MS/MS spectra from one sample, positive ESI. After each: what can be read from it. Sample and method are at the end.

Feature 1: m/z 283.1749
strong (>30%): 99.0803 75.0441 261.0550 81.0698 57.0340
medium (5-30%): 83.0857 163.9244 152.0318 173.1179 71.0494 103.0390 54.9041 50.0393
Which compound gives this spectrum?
Likely formula C12H26O7 ([M+H]+, ion C12H27O7+). Likely class: Glycerolipids. Elutes at 1.1 min.
Assigned peaks: 57.0340: C3H5O+; 71.0494: C4H7O+; 75.0441: C3H7O2+; 81.0698: C6H9+; 83.0857: C6H11+; 99.0803: C6H11O+; 103.0390: C4H7O3+; 173.1179: C9H17O3+
Structure candidates for C12H26O7 [M+H]+, most likely first: CCC(CO)(COCC(O)CO)COCC(O)CO: 38%; OCCCCC(COCC(O)CO)OCC(O)CO: 4%; something else: 58%

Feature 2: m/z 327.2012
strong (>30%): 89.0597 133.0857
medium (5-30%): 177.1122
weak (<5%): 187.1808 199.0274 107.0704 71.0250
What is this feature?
The ion is C14H31O8+. Likely class: Organooxygen compounds. Elutes at 2.2 min.
Assigned peaks: 89.0597: C4H9O2+; 133.0857: C6H13O3+; 177.1122: C8H17O4+

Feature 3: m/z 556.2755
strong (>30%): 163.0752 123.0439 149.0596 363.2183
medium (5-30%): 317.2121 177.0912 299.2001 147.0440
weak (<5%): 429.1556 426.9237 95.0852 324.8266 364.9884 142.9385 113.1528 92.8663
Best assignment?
The ion is C27H42NO11+. Elutes at 4.6 min.
Assigned peaks: 95.0852: C7H11+; 123.0439: C7H7O2+; 147.0440: C9H7O2+; 149.0596: C9H9O2+; 163.0752: C10H11O2+; 177.0912: C11H13O2+; 299.2001: C20H27O2+; 363.2183: C24H29NO2+•

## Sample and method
Species: Homo sapiens
Instrument: Q Exactive
Study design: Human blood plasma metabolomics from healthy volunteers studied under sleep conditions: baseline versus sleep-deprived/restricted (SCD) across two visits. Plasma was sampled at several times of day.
Material: blood plasma
Extract: methanol-water (4:1)
Clinical group: healthy baseline
Sampling clock time: 8:05
Method: C18 positive mode Q Exactive
Time: Visit1
Dataset: ONR Primary - Human-Plasma
